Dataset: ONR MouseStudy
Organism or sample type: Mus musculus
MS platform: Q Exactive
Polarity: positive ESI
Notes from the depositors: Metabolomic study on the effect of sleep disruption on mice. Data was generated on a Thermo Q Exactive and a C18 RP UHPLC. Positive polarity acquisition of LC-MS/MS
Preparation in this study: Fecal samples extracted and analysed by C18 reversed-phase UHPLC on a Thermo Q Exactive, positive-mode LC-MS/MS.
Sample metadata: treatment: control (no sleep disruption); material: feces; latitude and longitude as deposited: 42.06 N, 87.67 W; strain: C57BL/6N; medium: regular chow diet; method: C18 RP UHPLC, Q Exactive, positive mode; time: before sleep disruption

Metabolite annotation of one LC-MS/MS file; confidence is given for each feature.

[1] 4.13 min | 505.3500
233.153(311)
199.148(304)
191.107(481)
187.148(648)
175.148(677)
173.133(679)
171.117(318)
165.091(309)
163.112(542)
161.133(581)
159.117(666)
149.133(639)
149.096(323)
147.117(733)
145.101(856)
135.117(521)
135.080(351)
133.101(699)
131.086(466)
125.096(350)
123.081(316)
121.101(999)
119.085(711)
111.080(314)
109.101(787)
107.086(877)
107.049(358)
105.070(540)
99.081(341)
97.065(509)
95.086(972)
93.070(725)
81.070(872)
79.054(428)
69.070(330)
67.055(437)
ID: Ion formula C30H49O6+; adduct and structure open. Estimated probability 1.00.
Peaks:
- 233.153 = C15H21O2+
- 199.148 = C15H19+
- 191.107 = C12H15O2+
- 187.148 = C14H19+
- 175.148 = C13H19+
- 173.133 = C13H17+
- 171.117 = C13H15+
- 165.091 = C10H13O2+
- 163.112 = C11H15O+
- 161.133 = C12H17+
- 159.117 = C12H15+
- 149.133 = C11H17+
- 149.096 = C10H13O+
- 147.117 = C11H15+
- 145.101 = C11H13+
- 135.117 = C10H15+
- 135.080 = C9H11O+
- 131.086 = C10H11+
- 125.096 = C8H13O+
- 123.081 = C8H11O+
- 119.085 = C9H11+
- 111.080 = C7H11O+
- 109.101 = C8H13+
- 107.086 = C8H11+
- 107.049 = C7H7O+
- 105.070 = C8H9+
- 99.081 = C6H11O+
- 97.065 = C6H9O+
- 95.086 = C7H11+
- 93.070 = C7H9+
- 81.070 = C6H9+
- 79.054 = C6H7+
- 69.070 = C5H9+
- 67.055 = C5H7+

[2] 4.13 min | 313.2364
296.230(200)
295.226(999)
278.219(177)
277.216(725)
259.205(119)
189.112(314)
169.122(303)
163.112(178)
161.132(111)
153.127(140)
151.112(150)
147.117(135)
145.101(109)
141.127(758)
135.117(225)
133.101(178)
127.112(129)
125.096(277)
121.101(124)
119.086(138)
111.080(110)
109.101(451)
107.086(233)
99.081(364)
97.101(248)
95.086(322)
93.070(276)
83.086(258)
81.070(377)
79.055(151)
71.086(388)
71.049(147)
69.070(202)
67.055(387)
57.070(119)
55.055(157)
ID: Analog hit: FA 18:2;O | [M+H]+ | delta +15.9949 | +O. That gives C18H32O4 ([M+H]+). The link is tentative.
Peaks:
- 295.226 = C18H31O3+ (loss of H2O)
- 277.216 = C18H29O2+ (loss of 2 H2O)
- 259.205 = C18H27O+ (loss of 3 H2O)
- 189.112 = C9H17O4+
- 169.122 = C10H17O2+
- 163.112 = C11H15O+
- 161.132 = C12H17+
- 153.127 = C10H17O+
- 151.112 = C10H15O+
- 147.117 = C11H15+
- 145.101 = C11H13+
- 135.117 = C10H15+
- 127.112 = C8H15O+
- 125.096 = C8H13O+
- 119.086 = C9H11+
- 111.080 = C7H11O+
- 109.101 = C8H13+
- 107.086 = C8H11+
- 99.081 = C6H11O+
- 97.101 = C7H13+
- 95.086 = C7H11+
- 93.070 = C7H9+
- 83.086 = C6H11+
- 81.070 = C6H9+
- 79.055 = C6H7+
- 71.086 = C5H11+
- 71.049 = C4H7O+
- 69.070 = C5H9+
- 67.055 = C5H7+
- 57.070 = C4H9+
- 55.055 = C4H7+

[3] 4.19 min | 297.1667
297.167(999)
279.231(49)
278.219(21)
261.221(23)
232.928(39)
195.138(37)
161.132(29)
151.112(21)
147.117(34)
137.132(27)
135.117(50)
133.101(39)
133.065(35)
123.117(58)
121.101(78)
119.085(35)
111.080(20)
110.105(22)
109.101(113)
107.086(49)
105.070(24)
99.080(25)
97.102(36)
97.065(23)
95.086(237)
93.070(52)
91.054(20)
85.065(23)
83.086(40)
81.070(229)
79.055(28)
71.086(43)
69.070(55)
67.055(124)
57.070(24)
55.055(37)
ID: C14H26NaO5+; most likely C14H26O5 as [M+Na]+. No structure assigned. Class: Fatty Acyls. Another ion of the same compound would help confirm this. Estimated probability 0.93.
Peaks:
- 297.167 = C14H26NaO5+ precursor
- 195.138 = C12H19O2+
- 161.132 = C12H17+
- 151.112 = C10H15O+
- 147.117 = C11H15+
- 137.132 = C10H17+
- 135.117 = C10H15+
- 133.065 = C9H9O+
- 123.117 = C9H15+
- 119.085 = C9H11+
- 111.080 = C7H11O+
- 109.101 = C8H13+
- 107.086 = C8H11+
- 105.070 = C8H9+
- 99.080 = C6H11O+
- 97.102 = C7H13+
- 97.065 = C6H9O+
- 95.086 = C7H11+
- 93.070 = C7H9+
- 91.054 = C7H7+
- 85.065 = C5H9O+
- 83.086 = C6H11+
- 81.070 = C6H9+
- 79.055 = C6H7+
- 71.086 = C5H11+
- 69.070 = C5H9+
- 67.055 = C5H7+
- 57.070 = C4H9+
- 55.055 = C4H7+

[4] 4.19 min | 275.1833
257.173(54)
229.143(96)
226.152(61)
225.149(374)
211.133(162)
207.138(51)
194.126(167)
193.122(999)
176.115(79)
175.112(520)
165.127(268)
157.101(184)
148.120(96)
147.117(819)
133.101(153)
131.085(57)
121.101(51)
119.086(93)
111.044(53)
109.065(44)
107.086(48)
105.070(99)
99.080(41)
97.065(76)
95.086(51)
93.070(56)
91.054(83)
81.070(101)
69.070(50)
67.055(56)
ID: C14H27O5+; most likely C14H26O5 as [M+H]+. No structure assigned. Class: Fatty Acyls. Estimated probability 0.99.
Structure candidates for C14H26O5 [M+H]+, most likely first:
- dimethyl 3-hydroxydodecanedioate, COC(=O)CCCCCCCCC(O)CC(=O)OC 15%
- dimethyl 6-(hydroxymethyl)undecanedioate, COC(=O)CCCCC(CO)CCCCC(=O)OC 4%
- other 81%
Peaks:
- 257.173 = C14H25O4+ (loss of H2O)
- 229.143 = C12H21O4+ (loss of C2H6O)
- 225.149 = C13H21O3+ (loss of CH6O2)
- 211.133 = C12H19O3+ (loss of C2H8O2)
- 207.138 = C13H19O2+ (loss of CH8O3)
- 193.122 = C12H17O2+ (loss of C2H10O3)
- 175.112 = C12H15O+
- 165.127 = C11H17O+
- 157.101 = C12H13+
- 147.117 = C11H15+
- 131.085 = C10H11+
- 119.086 = C9H11+
- 111.044 = C6H7O2+
- 109.065 = C7H9O+
- 107.086 = C8H11+
- 105.070 = C8H9+
- 99.080 = C6H11O+
- 97.065 = C6H9O+
- 95.086 = C7H11+
- 93.070 = C7H9+
- 91.054 = C7H7+
- 81.070 = C6H9+
- 69.070 = C5H9+
- 67.055 = C5H7+

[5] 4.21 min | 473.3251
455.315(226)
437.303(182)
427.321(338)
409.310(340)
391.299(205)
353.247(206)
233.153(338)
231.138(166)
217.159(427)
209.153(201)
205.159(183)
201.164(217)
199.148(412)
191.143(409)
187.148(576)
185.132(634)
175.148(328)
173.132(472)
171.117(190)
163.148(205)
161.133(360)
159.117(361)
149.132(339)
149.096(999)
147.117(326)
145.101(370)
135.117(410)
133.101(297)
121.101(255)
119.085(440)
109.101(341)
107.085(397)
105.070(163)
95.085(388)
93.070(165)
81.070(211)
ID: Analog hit: Platanic acid | CC(=O)C1CCC2(C(=O)O)CCC3(C)C(CCC4C5(C)CCC(O)C(C)(C)C5CCC43C)C12 | [M+H]+ | delta +13.9793 | +O -H2. Ion C29H45O5+, neutral C29H44O5. The link is tentative.
Peaks:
- 455.315 = C29H43O4+ (loss of H2O)
- 437.303 = C29H41O3+ (loss of 2 H2O)
- 427.321 = C28H43O3+ (loss of CH2O2)
- 409.310 = C28H41O2+ (loss of CH2O2 + H2O)
- 391.299 = C28H39O+ (loss of CH6O4)
- 233.153 = C15H21O2+
- 217.159 = C15H21O+
- 205.159 = C14H21O+
- 201.164 = C15H21+
- 191.143 = C13H19O+
- 187.148 = C14H19+
- 185.132 = C14H17+
- 175.148 = C13H19+
- 173.132 = C13H17+
- 171.117 = C13H15+
- 163.148 = C12H19+
- 161.133 = C12H17+
- 159.117 = C12H15+
- 149.132 = C11H17+
- 149.096 = C10H13O+
- 147.117 = C11H15+
- 145.101 = C11H13+
- 135.117 = C10H15+
- 119.085 = C9H11+
- 109.101 = C8H13+
- 107.085 = C8H11+
- 105.070 = C8H9+
- 95.085 = C7H11+
- 93.070 = C7H9+
- 81.070 = C6H9+

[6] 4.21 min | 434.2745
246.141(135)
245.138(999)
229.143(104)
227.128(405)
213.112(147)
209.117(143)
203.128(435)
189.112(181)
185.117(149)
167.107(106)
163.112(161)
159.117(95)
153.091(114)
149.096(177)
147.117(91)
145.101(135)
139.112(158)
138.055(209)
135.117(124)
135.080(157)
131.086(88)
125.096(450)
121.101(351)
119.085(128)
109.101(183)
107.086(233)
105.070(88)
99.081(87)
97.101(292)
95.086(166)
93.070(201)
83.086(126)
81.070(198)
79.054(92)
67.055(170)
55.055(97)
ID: Ion formula C21H40NO8+; adduct and structure open. Estimated probability 0.91.
Peaks:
- 245.138 = C12H21O5+
- 229.143 = C12H21O4+
- 227.128 = C12H19O4+
- 213.112 = C11H17O4+
- 209.117 = C12H17O3+
- 203.128 = C10H19O4+
- 189.112 = C9H17O4+
- 185.117 = C10H17O3+
- 167.107 = C10H15O2+
- 163.112 = C11H15O+
- 159.117 = C12H15+
- 153.091 = C9H13O2+
- 149.096 = C10H13O+
- 147.117 = C11H15+
- 145.101 = C11H13+
- 139.112 = C9H15O+
- 135.117 = C10H15+
- 135.080 = C9H11O+
- 131.086 = C10H11+
- 125.096 = C8H13O+
- 119.085 = C9H11+
- 109.101 = C8H13+
- 107.086 = C8H11+
- 105.070 = C8H9+
- 99.081 = C6H11O+
- 97.101 = C7H13+
- 95.086 = C7H11+
- 93.070 = C7H9+
- 83.086 = C6H11+
- 81.070 = C6H9+
- 79.054 = C6H7+
- 67.055 = C5H7+
- 55.055 = C4H7+

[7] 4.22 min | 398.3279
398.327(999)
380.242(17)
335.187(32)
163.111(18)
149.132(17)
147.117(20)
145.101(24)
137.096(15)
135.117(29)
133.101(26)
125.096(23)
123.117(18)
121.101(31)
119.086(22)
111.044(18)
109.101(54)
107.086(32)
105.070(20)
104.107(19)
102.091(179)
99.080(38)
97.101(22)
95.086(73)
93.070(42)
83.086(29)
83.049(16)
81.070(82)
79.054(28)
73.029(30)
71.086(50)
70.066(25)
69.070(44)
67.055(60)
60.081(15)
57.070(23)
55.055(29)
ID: Ion formula C23H44NO4+; adduct and structure open. Estimated probability 0.97.
Peaks:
- 398.327 = C23H44NO4+ precursor
- 163.111 = C11H15O+
- 149.132 = C11H17+
- 147.117 = C11H15+
- 145.101 = C11H13+
- 137.096 = C9H13O+
- 135.117 = C10H15+
- 125.096 = C8H13O+
- 123.117 = C9H15+
- 119.086 = C9H11+
- 111.044 = C6H7O2+
- 109.101 = C8H13+
- 107.086 = C8H11+
- 105.070 = C8H9+
- 104.107 = C5H14NO+
- 102.091 = C5H12NO+
- 99.080 = C6H11O+
- 97.101 = C7H13+
- 95.086 = C7H11+
- 93.070 = C7H9+
- 83.086 = C6H11+
- 83.049 = C5H7O+
- 81.070 = C6H9+
- 79.054 = C6H7+
- 73.029 = C3H5O2+
- 71.086 = C5H11+
- 70.066 = C4H8N+
- 69.070 = C5H9+
- 67.055 = C5H7+
- 60.081 = C3H10N+
- 57.070 = C4H9+
- 55.055 = C4H7+

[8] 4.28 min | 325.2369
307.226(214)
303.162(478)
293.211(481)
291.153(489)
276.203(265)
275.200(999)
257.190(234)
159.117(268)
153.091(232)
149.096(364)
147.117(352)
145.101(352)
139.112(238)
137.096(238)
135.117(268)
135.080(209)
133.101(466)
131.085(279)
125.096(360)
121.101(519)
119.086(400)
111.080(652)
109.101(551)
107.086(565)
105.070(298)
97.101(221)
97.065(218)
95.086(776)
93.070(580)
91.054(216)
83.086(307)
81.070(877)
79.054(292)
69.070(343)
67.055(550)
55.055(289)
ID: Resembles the [M+H-H2O]+ spectrum of FA 18:2;O3 (m/z 311.2217); the precursor differs by +CH2. Ion formula C19H33O4+. Probably one more CH2 (methylated form or homolog); the site is not known. Treat the relationship as a lead only.
Peaks:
- 307.226 = C19H31O3+ (loss of H2O)
- 293.211 = C18H29O3+ (loss of CH4O)
- 275.200 = C18H27O2+ (loss of CH6O2)
- 257.190 = C18H25O+ (loss of CH8O3)
- 159.117 = C12H15+
- 149.096 = C10H13O+
- 147.117 = C11H15+
- 145.101 = C11H13+
- 139.112 = C9H15O+
- 137.096 = C9H13O+
- 135.117 = C10H15+
- 135.080 = C9H11O+
- 131.085 = C10H11+
- 125.096 = C8H13O+
- 119.086 = C9H11+
- 111.080 = C7H11O+
- 109.101 = C8H13+
- 107.086 = C8H11+
- 105.070 = C8H9+
- 97.101 = C7H13+
- 97.065 = C6H9O+
- 95.086 = C7H11+
- 93.070 = C7H9+
- 91.054 = C7H7+
- 83.086 = C6H11+
- 81.070 = C6H9+
- 79.054 = C6H7+
- 69.070 = C5H9+
- 67.055 = C5H7+
- 55.055 = C4H7+

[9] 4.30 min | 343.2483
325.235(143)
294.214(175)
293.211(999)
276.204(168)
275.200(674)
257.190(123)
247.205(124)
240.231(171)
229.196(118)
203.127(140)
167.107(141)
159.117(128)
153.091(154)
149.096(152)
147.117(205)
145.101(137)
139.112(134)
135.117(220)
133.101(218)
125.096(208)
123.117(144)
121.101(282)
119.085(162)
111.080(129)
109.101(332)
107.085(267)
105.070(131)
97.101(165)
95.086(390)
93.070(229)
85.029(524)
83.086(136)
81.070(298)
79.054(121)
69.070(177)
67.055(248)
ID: C19H35O5+; most likely C19H34O5 as [M+H]+. No structure assigned. Estimated probability 0.90.
Structure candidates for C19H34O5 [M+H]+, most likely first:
- 13-Hydroxy-9-methoxy-10-oxo-11-octadecenoic acid, CCCCCC(O)C=CC(=O)C(CCCCCCCC(=O)O)OC 9%
- other 91%
Peaks:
- 325.235 = C19H33O4+ (loss of H2O)
- 293.211 = C18H29O3+ (loss of CH6O2)
- 275.200 = C18H27O2+ (loss of CH8O3)
- 257.190 = C18H25O+ (loss of CH10O4)
- 247.205 = C17H27O+ (loss of C2H8O4)
- 229.196 = C17H25+
- 203.127 = C10H19O4+
- 167.107 = C10H15O2+
- 159.117 = C12H15+
- 153.091 = C9H13O2+
- 149.096 = C10H13O+
- 147.117 = C11H15+
- 145.101 = C11H13+
- 139.112 = C9H15O+
- 135.117 = C10H15+
- 125.096 = C8H13O+
- 123.117 = C9H15+
- 119.085 = C9H11+
- 111.080 = C7H11O+
- 109.101 = C8H13+
- 107.085 = C8H11+
- 105.070 = C8H9+
- 97.101 = C7H13+
- 95.086 = C7H11+
- 93.070 = C7H9+
- 85.029 = C4H5O2+
- 83.086 = C6H11+
- 81.070 = C6H9+
- 79.054 = C6H7+
- 69.070 = C5H9+
- 67.055 = C5H7+

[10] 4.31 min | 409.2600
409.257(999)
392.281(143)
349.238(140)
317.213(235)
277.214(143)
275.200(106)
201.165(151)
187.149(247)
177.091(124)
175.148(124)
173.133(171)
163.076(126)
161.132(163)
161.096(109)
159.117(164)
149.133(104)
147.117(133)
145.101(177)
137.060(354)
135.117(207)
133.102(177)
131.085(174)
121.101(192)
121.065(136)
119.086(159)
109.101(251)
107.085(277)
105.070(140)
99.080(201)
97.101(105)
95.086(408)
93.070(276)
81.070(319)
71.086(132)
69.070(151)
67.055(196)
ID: Ion C23H37O6+; neutral C23H36O6, RDBE 6; structure open.
Peaks:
- 409.257 = C23H37O6+ precursor
- 349.238 = C21H33O4+ (loss of C2H4O2)
- 317.213 = C20H29O3+ (loss of C3H8O3)
- 277.214 = C18H29O2+
- 275.200 = C18H27O2+
- 201.165 = C15H21+
- 187.149 = C14H19+
- 177.091 = C11H13O2+
- 175.148 = C13H19+
- 173.133 = C13H17+
- 163.076 = C10H11O2+
- 161.132 = C12H17+
- 161.096 = C11H13O+
- 159.117 = C12H15+
- 149.133 = C11H17+
- 147.117 = C11H15+
- 145.101 = C11H13+
- 137.060 = C8H9O2+
- 135.117 = C10H15+
- 131.085 = C10H11+
- 121.065 = C8H9O+
- 119.086 = C9H11+
- 109.101 = C8H13+
- 107.085 = C8H11+
- 105.070 = C8H9+
- 99.080 = C6H11O+
- 97.101 = C7H13+
- 95.086 = C7H11+
- 93.070 = C7H9+
- 81.070 = C6H9+
- 71.086 = C5H11+
- 69.070 = C5H9+
- 67.055 = C5H7+

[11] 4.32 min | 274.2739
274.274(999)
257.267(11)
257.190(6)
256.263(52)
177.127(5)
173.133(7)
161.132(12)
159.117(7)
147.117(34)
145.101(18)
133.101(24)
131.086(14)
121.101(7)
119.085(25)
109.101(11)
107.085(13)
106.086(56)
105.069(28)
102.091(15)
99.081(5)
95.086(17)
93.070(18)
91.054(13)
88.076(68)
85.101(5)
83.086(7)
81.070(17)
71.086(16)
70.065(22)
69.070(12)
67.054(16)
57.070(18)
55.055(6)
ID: Ion formula C16H36NO2+; adduct and structure open. Estimated probability 1.00.
Peaks:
- 274.274 = C16H36NO2+ precursor
- 256.263 = C16H34NO+ (loss of H2O)
- 109.101 = C8H13+
- 107.085 = C8H11+
- 99.081 = C6H11O+
- 95.086 = C7H11+
- 93.070 = C7H9+
- 85.101 = C6H13+
- 83.086 = C6H11+
- 81.070 = C6H9+
- 71.086 = C5H11+
- 69.070 = C5H9+
- 67.054 = C5H7+
- 57.070 = C4H9+
- 55.055 = C4H7+

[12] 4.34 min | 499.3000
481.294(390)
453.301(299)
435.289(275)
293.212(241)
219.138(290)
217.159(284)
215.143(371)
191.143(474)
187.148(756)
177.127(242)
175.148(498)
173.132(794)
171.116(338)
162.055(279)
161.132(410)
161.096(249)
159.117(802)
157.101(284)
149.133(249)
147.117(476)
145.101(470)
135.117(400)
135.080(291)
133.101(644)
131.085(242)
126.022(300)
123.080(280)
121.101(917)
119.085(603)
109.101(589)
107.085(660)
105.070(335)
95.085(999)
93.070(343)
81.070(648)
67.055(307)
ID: Ion formula C30H43O6+; adduct and structure open. Class: Prenol lipids. Estimated probability 1.00.
Peaks:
- 481.294 = C30H41O5+ (loss of H2O)
- 453.301 = C29H41O4+ (loss of CH2O2)
- 435.289 = C29H39O3+ (loss of CH2O2 + H2O)
- 293.212 = C18H29O3+
- 219.138 = C14H19O2+
- 217.159 = C15H21O+
- 215.143 = C15H19O+
- 191.143 = C13H19O+
- 187.148 = C14H19+
- 177.127 = C12H17O+
- 175.148 = C13H19+
- 173.132 = C13H17+
- 171.116 = C13H15+
- 161.132 = C12H17+
- 161.096 = C11H13O+
- 159.117 = C12H15+
- 157.101 = C12H13+
- 149.133 = C11H17+
- 147.117 = C11H15+
- 145.101 = C11H13+
- 135.117 = C10H15+
- 135.080 = C9H11O+
- 131.085 = C10H11+
- 123.080 = C8H11O+
- 119.085 = C9H11+
- 109.101 = C8H13+
- 107.085 = C8H11+
- 105.070 = C8H9+
- 95.085 = C7H11+
- 93.070 = C7H9+
- 81.070 = C6H9+
- 67.055 = C5H7+

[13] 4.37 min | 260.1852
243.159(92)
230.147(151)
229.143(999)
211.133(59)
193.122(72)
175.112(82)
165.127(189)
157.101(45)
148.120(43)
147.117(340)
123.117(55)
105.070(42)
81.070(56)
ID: C13H26NO4+; most likely C13H22O4 as [M+NH4]+. No structure assigned. Estimated probability 0.99.
Peaks:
- 243.159 = C13H23O4+ (loss of NH3)
- 229.143 = C12H21O4+ (loss of CH5N)
- 211.133 = C12H19O3+ (loss of CH7NO)
- 193.122 = C12H17O2+ (loss of CH9NO2)
- 175.112 = C12H15O+ (loss of CH11NO3)
- 165.127 = C11H17O+ (loss of C2H9NO3)
- 157.101 = C12H13+
- 147.117 = C11H15+
- 123.117 = C9H15+
- 105.070 = C8H9+
- 81.070 = C6H9+

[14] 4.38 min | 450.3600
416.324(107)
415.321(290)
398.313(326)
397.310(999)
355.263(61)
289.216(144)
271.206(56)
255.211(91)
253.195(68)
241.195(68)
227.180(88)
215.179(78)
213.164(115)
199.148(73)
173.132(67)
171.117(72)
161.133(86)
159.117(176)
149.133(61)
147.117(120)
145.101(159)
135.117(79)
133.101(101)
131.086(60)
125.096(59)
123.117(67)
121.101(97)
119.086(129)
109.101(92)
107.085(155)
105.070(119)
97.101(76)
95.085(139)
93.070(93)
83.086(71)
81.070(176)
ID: C27H48NO4+; most likely C27H44O4 as [M+NH4]+. No structure assigned. Estimated probability 0.97.
Peaks:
- 415.321 = C27H43O3+ (loss of H2O + NH3)
- 397.310 = C27H41O2+ (loss of 2 H2O + NH3)
- 355.263 = C24H35O2+ (loss of C3H13NO2)
- 289.216 = C19H29O2+
- 241.195 = C18H25+
- 227.180 = C17H23+
- 215.179 = C16H23+
- 213.164 = C16H21+
- 199.148 = C15H19+
- 173.132 = C13H17+
- 171.117 = C13H15+
- 161.133 = C12H17+
- 159.117 = C12H15+
- 149.133 = C11H17+
- 147.117 = C11H15+
- 145.101 = C11H13+
- 135.117 = C10H15+
- 131.086 = C10H11+
- 125.096 = C8H13O+
- 123.117 = C9H15+
- 119.086 = C9H11+
- 109.101 = C8H13+
- 107.085 = C8H11+
- 105.070 = C8H9+
- 97.101 = C7H13+
- 95.085 = C7H11+
- 93.070 = C7H9+
- 83.086 = C6H11+
- 81.070 = C6H9+

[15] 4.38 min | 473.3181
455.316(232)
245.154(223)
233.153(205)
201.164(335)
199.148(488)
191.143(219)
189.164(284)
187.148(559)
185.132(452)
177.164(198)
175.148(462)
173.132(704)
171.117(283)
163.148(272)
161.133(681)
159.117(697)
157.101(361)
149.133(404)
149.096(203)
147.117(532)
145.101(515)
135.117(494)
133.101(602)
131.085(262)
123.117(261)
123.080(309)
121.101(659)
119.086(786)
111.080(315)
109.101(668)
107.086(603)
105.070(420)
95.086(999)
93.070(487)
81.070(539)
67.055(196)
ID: Formula only (level 4): C31H40N2O2, [M+H]+.
Peaks:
- 245.154 = C16H21O2+
- 233.153 = C15H21O2+
- 201.164 = C15H21+
- 199.148 = C15H19+
- 191.143 = C13H19O+
- 189.164 = C14H21+
- 187.148 = C14H19+
- 185.132 = C14H17+
- 177.164 = C13H21+
- 175.148 = C13H19+
- 173.132 = C13H17+
- 171.117 = C13H15+
- 163.148 = C12H19+
- 161.133 = C12H17+
- 159.117 = C12H15+
- 157.101 = C12H13+
- 149.133 = C11H17+
- 149.096 = C10H13O+
- 147.117 = C11H15+
- 145.101 = C11H13+
- 135.117 = C10H15+
- 131.085 = C10H11+
- 123.117 = C9H15+
- 123.080 = C8H11O+
- 119.086 = C9H11+
- 111.080 = C7H11O+
- 109.101 = C8H13+
- 107.086 = C8H11+
- 105.070 = C8H9+
- 95.086 = C7H11+
- 93.070 = C7H9+
- 81.070 = C6H9+
- 67.055 = C5H7+

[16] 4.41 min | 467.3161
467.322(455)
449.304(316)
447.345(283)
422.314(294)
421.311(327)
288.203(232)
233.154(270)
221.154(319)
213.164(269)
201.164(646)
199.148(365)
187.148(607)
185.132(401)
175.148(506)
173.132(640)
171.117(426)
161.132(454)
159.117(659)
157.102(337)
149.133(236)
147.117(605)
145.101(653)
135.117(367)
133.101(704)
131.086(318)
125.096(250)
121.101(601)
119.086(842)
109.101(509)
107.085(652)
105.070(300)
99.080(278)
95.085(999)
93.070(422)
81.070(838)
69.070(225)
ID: Level 3: related to the [M+H-H2O]+ ion of enoxolone, CC1(C(=O)O)CCC2(C)CCC3(C)C(=CC(=O)C4C5(C)CCC(O)C(C)(C)C5CCC43C)C2C1, with +O -H2 (+13.9793 Da). That gives C30H43O4+. Most simply CH2 oxidized to a carbonyl, position undetermined. Treat the relationship as a lead only.
Peaks:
- 449.304 = C30H41O3+ (loss of H2O)
- 421.311 = C29H41O2+ (loss of CH2O2)
- 201.164 = C15H21+
- 199.148 = C15H19+
- 187.148 = C14H19+
- 185.132 = C14H17+
- 175.148 = C13H19+
- 173.132 = C13H17+
- 171.117 = C13H15+
- 161.132 = C12H17+
- 159.117 = C12H15+
- 157.102 = C12H13+
- 149.133 = C11H17+
- 147.117 = C11H15+
- 145.101 = C11H13+
- 135.117 = C10H15+
- 131.086 = C10H11+
- 119.086 = C9H11+
- 109.101 = C8H13+
- 107.085 = C8H11+
- 105.070 = C8H9+
- 95.085 = C7H11+
- 93.070 = C7H9+
- 81.070 = C6H9+
- 69.070 = C5H9+

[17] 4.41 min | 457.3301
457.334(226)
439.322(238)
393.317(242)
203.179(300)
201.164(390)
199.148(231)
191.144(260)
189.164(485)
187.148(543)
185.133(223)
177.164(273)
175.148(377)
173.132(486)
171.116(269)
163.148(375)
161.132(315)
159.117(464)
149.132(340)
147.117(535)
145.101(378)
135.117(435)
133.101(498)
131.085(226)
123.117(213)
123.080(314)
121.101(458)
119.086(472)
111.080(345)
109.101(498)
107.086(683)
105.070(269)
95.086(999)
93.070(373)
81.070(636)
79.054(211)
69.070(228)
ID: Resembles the [M+H-H2O]+ spectrum of Asiatic Acid (CC1CCC2(C(=O)O)CCC3(C)C(=CCC4C5(C)CC(O)C(O)C(C)(CO)C5CCC43C)C2C1C, m/z 471.3469); the precursor differs by -CH2. That gives C29H45O4+. Treat the relationship as a lead only.
Peaks:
- 457.334 = C29H45O4+ precursor
- 439.322 = C29H43O3+ (loss of H2O)
- 393.317 = C28H41O+ (loss of CH2O2 + H2O)
- 203.179 = C15H23+
- 201.164 = C15H21+
- 199.148 = C15H19+
- 191.144 = C13H19O+
- 189.164 = C14H21+
- 187.148 = C14H19+
- 185.133 = C14H17+
- 177.164 = C13H21+
- 175.148 = C13H19+
- 173.132 = C13H17+
- 171.116 = C13H15+
- 163.148 = C12H19+
- 161.132 = C12H17+
- 159.117 = C12H15+
- 149.132 = C11H17+
- 147.117 = C11H15+
- 145.101 = C11H13+
- 135.117 = C10H15+
- 131.085 = C10H11+
- 119.086 = C9H11+
- 111.080 = C7H11O+
- 109.101 = C8H13+
- 107.086 = C8H11+
- 105.070 = C8H9+
- 95.086 = C7H11+
- 93.070 = C7H9+
- 81.070 = C6H9+
- 79.054 = C6H7+
- 69.070 = C5H9+

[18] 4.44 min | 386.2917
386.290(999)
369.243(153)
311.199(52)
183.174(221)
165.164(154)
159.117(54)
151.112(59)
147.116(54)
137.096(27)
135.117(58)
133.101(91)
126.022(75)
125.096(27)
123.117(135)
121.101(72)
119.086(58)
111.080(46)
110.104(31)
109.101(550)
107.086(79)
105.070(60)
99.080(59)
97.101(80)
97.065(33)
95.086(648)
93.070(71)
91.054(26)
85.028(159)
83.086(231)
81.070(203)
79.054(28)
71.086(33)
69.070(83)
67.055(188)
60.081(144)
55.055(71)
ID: Ion formula C21H40NO5+; adduct and structure open. Estimated probability 1.00.
Peaks:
- 386.290 = C21H40NO5+ precursor
- 183.174 = C12H23O+
- 165.164 = C12H21+
- 159.117 = C12H15+
- 151.112 = C10H15O+
- 147.116 = C11H15+
- 137.096 = C9H13O+
- 135.117 = C10H15+
- 125.096 = C8H13O+
- 123.117 = C9H15+
- 119.086 = C9H11+
- 111.080 = C7H11O+
- 109.101 = C8H13+
- 107.086 = C8H11+
- 105.070 = C8H9+
- 99.080 = C6H11O+
- 97.101 = C7H13+
- 97.065 = C6H9O+
- 95.086 = C7H11+
- 93.070 = C7H9+
- 91.054 = C7H7+
- 85.028 = C4H5O2+
- 83.086 = C6H11+
- 81.070 = C6H9+
- 79.054 = C6H7+
- 71.086 = C5H11+
- 69.070 = C5H9+
- 67.055 = C5H7+
- 60.081 = C3H10N+
- 55.055 = C4H7+
